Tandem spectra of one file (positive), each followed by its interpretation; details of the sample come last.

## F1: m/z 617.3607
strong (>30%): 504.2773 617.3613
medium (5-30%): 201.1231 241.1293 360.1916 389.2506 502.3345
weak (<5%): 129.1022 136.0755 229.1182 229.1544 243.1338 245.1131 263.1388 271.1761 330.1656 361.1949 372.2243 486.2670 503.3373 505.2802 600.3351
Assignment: No annotation. Eluted at 2.4 min.

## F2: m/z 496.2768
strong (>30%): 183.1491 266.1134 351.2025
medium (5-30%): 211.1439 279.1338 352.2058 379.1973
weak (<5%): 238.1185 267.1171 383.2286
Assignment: Likely formula C23H37N5O7 ([M+H]+, ion C23H38N5O7+). Likely class: Polypeptides. Eluted at 2.8 min.
Assigned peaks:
  183.1491: C10H19N2O+
  211.1439: C11H19N2O2+
  238.1185: C11H16N3O3+
  266.1134: C12H16N3O4+
  279.1338: C14H19N2O4+
  351.2025: C17H27N4O4+
  379.1973: C18H27N4O5+
  383.2286: C18H31N4O5+
Structure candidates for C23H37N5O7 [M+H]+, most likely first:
  CCC(C)C(NC(=O)C1CCCN1C(=O)CNC(=O)C1CCC(=O)N1)C(=O)NC(C(=O)O)C(C)C (in silico) (15%)
  CC(C)CC(NC(=O)C1CCCN1C(=O)CNC(=O)C1CCC(=O)N1)C(=O)NC(C(=O)O)C(C)C (in silico) (4%)
  none of these (81%)

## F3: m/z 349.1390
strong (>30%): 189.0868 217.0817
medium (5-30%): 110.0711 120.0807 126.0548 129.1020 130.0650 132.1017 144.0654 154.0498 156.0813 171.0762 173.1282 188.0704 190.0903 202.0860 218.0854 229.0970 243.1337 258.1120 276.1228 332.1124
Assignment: Likely formula C17H20N2O6 ([M+H]+, ion C17H21N2O6+). Eluted at 0.9 min.
Assigned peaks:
  120.0807: C8H10N+
  126.0548: C6H8NO2+
  129.1020: C6H13N2O+
  130.0650: C9H8N+
  132.1017: C6H14NO2+
  144.0654: C6H10NO3+
  154.0498: C7H8NO3+
  156.0813: C11H10N+
  171.0762: C7H11N2O3+
  188.0704: C11H10NO2+
  189.0868: C7H13N2O4+
  202.0860: C12H12NO2+
  217.0817: C8H13N2O5+
  229.0970: C13H13N2O2+
  258.1120: C15H16NO3+
  276.1228: C15H18NO4+
  332.1124: C17H18NO6+
Structure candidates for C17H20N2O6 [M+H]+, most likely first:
  O=C(O)CCCC(NC(Cc1c[nH]c2ccccc12)C(=O)O)C(=O)O (25%)
  none of these (75%)

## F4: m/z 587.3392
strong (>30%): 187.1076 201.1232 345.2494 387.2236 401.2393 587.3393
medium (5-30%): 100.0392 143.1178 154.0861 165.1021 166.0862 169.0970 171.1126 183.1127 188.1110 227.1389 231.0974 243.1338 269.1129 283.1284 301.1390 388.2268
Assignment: [M+H]+ of C26H46N6O9. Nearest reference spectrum desmethylenylnocardamine, O=C1CCC(=O)N(O)CCCCCNC(=O)CCC(=O)N(O)CCCCNC(=O)CCC(=O)N(O)CCCCCN1; the fit is partial, so an isomer is as likely. Eluted at 2.7 min.
Assigned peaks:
  100.0392: C4H6NO2+
  154.0861: C8H12NO2+
  165.1021: C9H13N2O+
  166.0862: C9H12NO2+
  169.0970: C8H13N2O2+
  183.1127: C9H15N2O2+
  187.1076: C8H15N2O3+
  201.1232: C9H17N2O3+
  269.1129: C12H17N2O5+
  283.1284: C13H19N2O5+
  301.1390: C13H21N2O6+
  387.2236: C17H31N4O6+
  401.2393: C18H33N4O6+
  587.3393: C26H47N6O9+ (precursor)

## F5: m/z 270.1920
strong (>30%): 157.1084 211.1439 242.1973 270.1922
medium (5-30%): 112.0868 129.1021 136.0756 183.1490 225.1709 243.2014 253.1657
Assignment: Ion formula C12H24N5O2+; adduct and structure open. Likely class: Carboxylic acids and derivatives. Eluted at 0.7 min.
Assigned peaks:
  112.0868: C5H10N3+
  129.1021: C6H13N2O+
  136.0756: C8H10NO+
  157.1084: C6H13N4O+
  183.1490: C10H19N2O+
  211.1439: C11H19N2O2+
  225.1709: C11H21N4O+
  242.1973: C11H24N5O+
  253.1657: C12H21N4O2+
  270.1922: C12H24N5O2+ (precursor)

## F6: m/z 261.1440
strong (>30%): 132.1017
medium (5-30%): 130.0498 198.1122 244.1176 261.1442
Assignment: Ion formula C11H21N2O5+; adduct and structure open. Likely class: Carboxylic acids and derivatives. Eluted at 1.2 min.
Assigned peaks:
  130.0498: C5H8NO3+
  132.1017: C6H14NO2+
  198.1122: C10H16NO3+
  244.1176: C11H18NO5+
  261.1442: C11H21N2O5+ (precursor)

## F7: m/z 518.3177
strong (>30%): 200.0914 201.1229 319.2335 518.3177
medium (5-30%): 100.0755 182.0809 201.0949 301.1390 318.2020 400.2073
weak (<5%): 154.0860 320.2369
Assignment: Likely formula C23H43N5O8 ([M+H]+, ion C23H44N5O8+). Eluted at 2.0 min.
Assigned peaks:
  100.0755: C5H10NO+
  154.0860: C8H12NO2+
  182.0809: C9H12NO3+
  200.0914: C9H14NO4+
  201.1229: C9H17N2O3+
  301.1390: C13H21N2O6+
  318.2020: C14H28N3O5+
  319.2335: C14H31N4O4+
  400.2073: C18H30N3O7+
  518.3177: C23H44N5O8+ (precursor)
Structure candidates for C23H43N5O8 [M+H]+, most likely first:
  NCCCCCN(O)C(=O)CCC(=O)NCCCCCN(O)C(=O)CCC(=O)NCCCCC(=O)O (in silico) (9%)
  CC(C)C(NC(=O)CCC(=O)N(O)CCCCCNC(=O)CCC(=O)N(O)CCCCCN)C(=O)O (in silico) (8%)
  none of these (83%)

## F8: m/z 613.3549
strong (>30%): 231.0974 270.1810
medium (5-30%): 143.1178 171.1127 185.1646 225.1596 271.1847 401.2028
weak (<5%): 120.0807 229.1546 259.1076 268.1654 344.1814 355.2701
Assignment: Likely formula C28H48N6O9 ([M+H]+, ion C28H49N6O9+). Eluted at 3.0 min.
Assigned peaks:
  120.0807: C8H10N+
  143.1178: C7H15N2O+
  171.1127: C8H15N2O2+
  185.1646: C10H21N2O+
  225.1596: C12H21N2O2+
  229.1546: C11H21N2O3+
  231.0974: C9H15N2O5+
  259.1076: C14H15N2O3+
  268.1654: C13H22N3O3+
  270.1810: C13H24N3O3+
  344.1814: C15H26N3O6+
  355.2701: C18H35N4O3+
  401.2028: C17H29N4O7+

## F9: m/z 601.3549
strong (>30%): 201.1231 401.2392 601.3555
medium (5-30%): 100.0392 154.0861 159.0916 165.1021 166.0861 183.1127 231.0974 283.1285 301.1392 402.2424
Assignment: deferrioxamine E, C27H48N6O9, [M+H]+, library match (level 2). SMILES O=C1CCC(=O)N(O)CCCCCNC(=O)CCC(=O)N(O)CCCCCNC(=O)CCC(=O)N(O)CCCCCN1. Eluted at 3.0 min.
Assigned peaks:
  100.0392: C4H6NO2+
  154.0861: C8H12NO2+
  165.1021: C9H13N2O+
  166.0861: C9H12NO2+
  183.1127: C9H15N2O2+
  201.1231: C9H17N2O3+
  283.1285: C13H19N2O5+
  401.2392: C18H33N4O6+
  601.3555: C27H49N6O9+ (precursor)

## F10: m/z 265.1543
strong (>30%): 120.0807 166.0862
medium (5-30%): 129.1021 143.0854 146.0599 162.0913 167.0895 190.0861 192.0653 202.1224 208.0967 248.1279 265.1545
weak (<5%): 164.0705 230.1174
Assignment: Ion formula C14H21N2O3+; adduct and structure open. Eluted at 2.1 min.
Assigned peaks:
  120.0807: C8H10N+
  129.1021: C6H13N2O+
  143.0854: C11H11+
  146.0599: C9H8NO+
  162.0913: C10H12NO+
  164.0705: C9H10NO2+
  166.0862: C9H12NO2+
  190.0861: C11H12NO2+
  192.0653: C10H10NO3+
  202.1224: C13H16NO+
  208.0967: C11H14NO3+
  230.1174: C14H16NO2+
  248.1279: C14H18NO3+
  265.1545: C14H21N2O3+ (precursor)

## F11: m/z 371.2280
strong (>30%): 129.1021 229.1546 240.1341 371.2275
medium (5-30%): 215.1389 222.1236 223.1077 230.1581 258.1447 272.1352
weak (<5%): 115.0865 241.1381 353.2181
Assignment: Likely formula C17H30N4O5 ([M+H]+, ion C17H31N4O5+). Eluted at 1.6 min.
Assigned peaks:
  115.0865: C5H11N2O+
  129.1021: C6H13N2O+
  215.1389: C10H19N2O3+
  222.1236: C11H16N3O2+
  223.1077: C11H15N2O3+
  229.1546: C11H21N2O3+
  240.1341: C11H18N3O3+
  258.1447: C11H20N3O4+
  353.2181: C17H29N4O4+
  371.2275: C17H31N4O5+ (precursor)

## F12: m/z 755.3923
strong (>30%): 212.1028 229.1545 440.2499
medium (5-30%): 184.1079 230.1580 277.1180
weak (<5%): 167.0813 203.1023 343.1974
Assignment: Likely formula C33H54N8O12 ([M+H]+, ion C33H55N8O12+). Eluted at 2.9 min.
Assigned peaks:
  167.0813: C8H11N2O2+
  184.1079: C8H14N3O2+
  203.1023: C8H15N2O4+
  212.1028: C9H14N3O3+
  229.1545: C11H21N2O3+
  277.1180: C14H17N2O4+

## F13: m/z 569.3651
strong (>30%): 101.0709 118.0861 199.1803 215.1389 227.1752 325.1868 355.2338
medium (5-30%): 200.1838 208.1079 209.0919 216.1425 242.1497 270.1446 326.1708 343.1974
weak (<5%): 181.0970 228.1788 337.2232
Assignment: Likely formula C27H48N6O7 ([M+H]+, ion C27H49N6O7+). Eluted at 2.5 min.
Assigned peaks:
  101.0709: C4H9N2O+
  118.0861: C5H12NO2+
  181.0970: C9H13N2O2+
  199.1803: C11H23N2O+
  208.1079: C10H14N3O2+
  209.0919: C10H13N2O3+
  215.1389: C10H19N2O3+
  227.1752: C12H23N2O2+
  242.1497: C11H20N3O3+
  270.1446: C12H20N3O4+
  325.1868: C15H25N4O4+
  326.1708: C15H24N3O5+
  343.1974: C15H27N4O5+
  355.2338: C17H31N4O4+

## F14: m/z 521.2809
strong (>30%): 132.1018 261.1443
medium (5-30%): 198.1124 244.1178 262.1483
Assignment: Ion formula C22H41N4O10+; adduct and structure open. Eluted at 1.2 min.
Assigned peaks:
  132.1018: C6H14NO2+
  198.1124: C10H16NO3+
  244.1178: C11H18NO5+
  261.1443: C11H21N2O5+

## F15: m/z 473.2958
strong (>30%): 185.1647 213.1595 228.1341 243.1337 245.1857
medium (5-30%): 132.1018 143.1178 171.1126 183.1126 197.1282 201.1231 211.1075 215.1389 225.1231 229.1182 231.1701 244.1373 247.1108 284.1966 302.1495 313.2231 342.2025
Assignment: Likely formula C22H40N4O7 ([M+H]+, ion C22H41N4O7+). Eluted at 3.0 min.
Assigned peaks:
  132.1018: C6H14NO2+
  143.1178: C7H15N2O+
  171.1126: C8H15N2O2+
  183.1126: C9H15N2O2+
  185.1647: C10H21N2O+
  197.1282: C10H17N2O2+
  201.1231: C9H17N2O3+
  211.1075: C10H15N2O3+
  213.1595: C11H21N2O2+
  215.1389: C10H19N2O3+
  225.1231: C11H17N2O3+
  228.1341: C10H18N3O3+
  229.1182: C10H17N2O4+
  231.1701: C11H23N2O3+
  243.1337: C11H19N2O4+
  245.1857: C12H25N2O3+
  247.1108: C18H15O+
  284.1966: C14H26N3O3+
  313.2231: C15H29N4O3+
  342.2025: C16H28N3O5+

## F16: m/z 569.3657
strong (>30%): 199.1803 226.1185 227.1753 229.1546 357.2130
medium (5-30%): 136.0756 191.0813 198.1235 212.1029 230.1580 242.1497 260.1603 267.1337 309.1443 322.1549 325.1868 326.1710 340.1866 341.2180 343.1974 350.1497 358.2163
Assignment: Likely formula C27H48N6O7 ([M+H]+, ion C27H49N6O7+). Eluted at 3.1 min.
Assigned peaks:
  136.0756: C8H10NO+
  191.0813: C10H11N2O2+
  198.1235: C9H16N3O2+
  199.1803: C11H23N2O+
  212.1029: C9H14N3O3+
  226.1185: C10H16N3O3+
  227.1753: C12H23N2O2+
  229.1546: C11H21N2O3+
  242.1497: C11H20N3O3+
  260.1603: C11H22N3O4+
  267.1337: C13H19N2O4+
  325.1868: C15H25N4O4+
  326.1710: C15H24N3O5+
  340.1866: C16H26N3O5+
  341.2180: C16H29N4O4+
  343.1974: C15H27N4O5+
  357.2130: C16H29N4O5+

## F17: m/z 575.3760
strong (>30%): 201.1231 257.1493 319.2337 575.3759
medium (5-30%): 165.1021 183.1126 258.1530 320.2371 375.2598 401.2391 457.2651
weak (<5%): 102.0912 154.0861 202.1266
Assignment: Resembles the [M+H]+ spectrum of deferoxamine (CC(=O)N(O)CCCCCNC(=O)CCC(=O)N(O)CCCCCNC(=O)CCC(=O)N(O)CCCCCN, m/z 561.3606); the precursor differs by +CH2. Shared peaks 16, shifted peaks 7. Ion C26H51N6O8+, neutral C26H50N6O8. Suggests one more CH2 (methylated form or homolog). The scaffold is a hypothesis. Eluted at 2.5 min.
Assigned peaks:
  102.0912: C5H12NO+
  154.0861: C8H12NO2+
  165.1021: C9H13N2O+
  183.1126: C9H15N2O2+
  201.1231: C9H17N2O3+
  257.1493: C12H21N2O4+
  319.2337: C14H31N4O4+
  375.2598: C17H35N4O5+
  401.2391: C18H33N4O6+
  457.2651: C21H37N4O7+
  575.3759: C26H51N6O8+ (precursor)

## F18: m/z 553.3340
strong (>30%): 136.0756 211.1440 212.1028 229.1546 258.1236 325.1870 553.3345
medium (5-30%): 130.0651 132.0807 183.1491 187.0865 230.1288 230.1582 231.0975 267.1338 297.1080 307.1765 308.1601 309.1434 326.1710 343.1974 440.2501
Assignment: Likely formula C26H44N6O7 ([M+H]+, ion C26H45N6O7+). Eluted at 2.7 min.
Assigned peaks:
  130.0651: C9H8N+
  132.0807: C9H10N+
  136.0756: C8H10NO+
  183.1491: C10H19N2O+
  187.0865: C11H11N2O+
  211.1440: C11H19N2O2+
  212.1028: C9H14N3O3+
  229.1546: C11H21N2O3+
  230.1288: C13H16N3O+
  231.0975: C9H15N2O5+
  258.1236: C14H16N3O2+
  267.1338: C13H19N2O4+
  308.1601: C15H22N3O4+
  309.1434: C15H21N2O5+
  325.1870: C15H25N4O4+
  326.1710: C15H24N3O5+
  343.1974: C15H27N4O5+
  440.2501: C20H34N5O6+
  553.3345: C26H45N6O7+ (precursor)

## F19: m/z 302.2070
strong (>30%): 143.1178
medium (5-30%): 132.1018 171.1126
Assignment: Likely formula C14H27N3O4 ([M+H]+, ion C14H28N3O4+). Eluted at 2.6 min.
Assigned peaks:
  132.1018: C6H14NO2+
  143.1178: C7H15N2O+
  171.1126: C8H15N2O2+
Structure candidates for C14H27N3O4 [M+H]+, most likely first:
  Gly-Leu-Leu, CC(C)CC(NC(=O)C(CC(C)C)NC(=O)CN)C(=O)O (7%)
  Gly-Leu-Ile, CCC(C)C(NC(=O)C(CC(C)C)NC(=O)CN)C(=O)O (6%)
  CC(C)CC(N)C(=O)NCC(=O)NC(CC(C)C)C(=O)O (5%)
  none of these (82%)

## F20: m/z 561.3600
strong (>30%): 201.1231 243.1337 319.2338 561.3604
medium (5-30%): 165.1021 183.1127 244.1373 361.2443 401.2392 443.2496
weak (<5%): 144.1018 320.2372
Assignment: [M+H]+ of deferoxamine (C25H48N6O8); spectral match. CC(=O)N(O)CCCCCNC(=O)CCC(=O)N(O)CCCCCNC(=O)CCC(=O)N(O)CCCCCN. Eluted at 2.3 min.
Assigned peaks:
  144.1018: C7H14NO2+
  165.1021: C9H13N2O+
  183.1127: C9H15N2O2+
  201.1231: C9H17N2O3+
  243.1337: C11H19N2O4+
  319.2338: C14H31N4O4+
  361.2443: C16H33N4O5+
  401.2392: C18H33N4O6+
  443.2496: C20H35N4O7+
  561.3604: C25H49N6O8+ (precursor)

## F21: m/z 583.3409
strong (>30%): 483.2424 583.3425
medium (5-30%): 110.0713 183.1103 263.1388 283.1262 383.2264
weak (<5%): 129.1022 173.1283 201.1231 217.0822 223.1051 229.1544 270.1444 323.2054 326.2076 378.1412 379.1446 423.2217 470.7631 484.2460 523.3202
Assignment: deferoxamine, CC(=O)N(O)CCCCCNC(=O)CCC(=O)N(O)CCCCCNC(=O)CCC(=O)N(O)CCCCCN or a close isomer (C25H48N6O8, [M+Na]+). Eluted at 2.3 min.
Assigned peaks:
  110.0713: C5H8N3+
  129.1022: C6H13N2O+
  173.1283: C8H17N2O2+
  183.1103: C7H16N2NaO2+
  201.1231: C9H17N2O3+
  223.1051: C9H16N2NaO3+
  229.1544: C11H21N2O3+
  263.1388: C14H19N2O3+
  270.1444: C12H20N3O4+
  483.2424: C20H36N4NaO8+
  523.3202: C23H44N6NaO6+
  583.3425: C25H48N6NaO8+ (precursor)
Structure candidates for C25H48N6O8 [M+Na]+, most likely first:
  deferoxamine, CC(=O)N(O)CCCCCNC(=O)CCC(=O)N(O)CCCCCNC(=O)CCC(=O)N(O)CCCCCN (34%)
  CCCC(CNC(=O)CCC(=O)N(O)CCCCCN)N(O)C(=O)CCC(=O)NCCCCCN(O)C(C)=O (10%)
  CCC(=O)N(C(=O)N(O)CCCCCN)C(CC)CCN(O)C(=O)CCC(=O)NCCCCCN(O)C(C)=O (9%)
  CC(=O)ONCCCCCNC(=O)CCC(=O)N(O)CCCCCNC(=O)CCC(=O)N(O)CCCCCN (8%)
  none of these (39%)

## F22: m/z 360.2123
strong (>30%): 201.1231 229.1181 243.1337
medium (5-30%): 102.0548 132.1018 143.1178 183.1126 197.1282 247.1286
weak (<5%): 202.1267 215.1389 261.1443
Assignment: Likely formula C16H29N3O6 ([M+H]+, ion C16H30N3O6+). Eluted at 2.1 min.
Assigned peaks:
  102.0548: C4H8NO2+
  132.1018: C6H14NO2+
  143.1178: C7H15N2O+
  183.1126: C9H15N2O2+
  197.1282: C10H17N2O2+
  201.1231: C9H17N2O3+
  215.1389: C10H19N2O3+
  229.1181: C10H17N2O4+
  243.1337: C11H19N2O4+
  247.1286: C10H19N2O5+
  261.1443: C11H21N2O5+

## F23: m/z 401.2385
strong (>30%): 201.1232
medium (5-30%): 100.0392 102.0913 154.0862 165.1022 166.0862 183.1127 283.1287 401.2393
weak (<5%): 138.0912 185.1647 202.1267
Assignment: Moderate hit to Bisucaberin, O=C1CCC(=O)N(O)CCCCCNC(=O)CCC(=O)N(O)CCCCCN1; C18H32N4O6 as [M+H]+. The formula is firmer than the structure. Eluted at 2.2 min.
Assigned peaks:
  100.0392: C4H6NO2+
  138.0912: C8H12NO+
  154.0862: C8H12NO2+
  165.1022: C9H13N2O+
  166.0862: C9H12NO2+
  183.1127: C9H15N2O2+
  201.1232: C9H17N2O3+
  283.1287: C13H19N2O5+
  401.2393: C18H33N4O6+ (precursor)

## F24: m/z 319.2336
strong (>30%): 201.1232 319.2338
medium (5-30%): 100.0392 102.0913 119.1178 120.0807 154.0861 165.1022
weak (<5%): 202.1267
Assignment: Likely formula C14H30N4O4 ([M+H]+, ion C14H31N4O4+). Eluted at 2.5 min.
Assigned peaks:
  100.0392: C4H6NO2+
  102.0913: C5H12NO+
  119.1178: C5H15N2O+
  120.0807: C8H10N+
  154.0861: C8H12NO2+
  165.1022: C9H13N2O+
  201.1232: C9H17N2O3+
  319.2338: C14H31N4O4+ (precursor)
Structure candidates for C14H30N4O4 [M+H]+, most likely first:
  NCCCCCN(O)C(=O)CCC(=O)NCCCCCNO (in silico) (15%)
  NCCCCCN(O)C(=O)CCC(=O)N(O)CCCCCN (in silico) (6%)
  none of these (79%)

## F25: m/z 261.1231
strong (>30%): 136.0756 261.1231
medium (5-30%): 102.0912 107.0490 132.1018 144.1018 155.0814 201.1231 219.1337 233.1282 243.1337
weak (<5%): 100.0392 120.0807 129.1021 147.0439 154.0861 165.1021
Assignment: Ion formula C14H17N2O3+; adduct and structure open. Eluted at 1.5 min.
Assigned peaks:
  100.0392: C4H6NO2+
  102.0912: C5H12NO+
  107.0490: C7H7O+
  120.0807: C8H10N+
  129.1021: C6H13N2O+
  136.0756: C8H10NO+
  147.0439: C9H7O2+
  154.0861: C8H12NO2+
  155.0814: C7H11N2O2+
  165.1021: C9H13N2O+
  233.1282: C13H17N2O2+
  261.1231: C14H17N2O3+ (precursor)

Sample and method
Source: Streptomyces sp.
Mass spectrometer: Q Exactive
Medium: ISP-2 agar
Method: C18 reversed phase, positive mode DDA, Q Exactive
Material: culture extract
Time: 14 days
Extract: methanol
Dataset: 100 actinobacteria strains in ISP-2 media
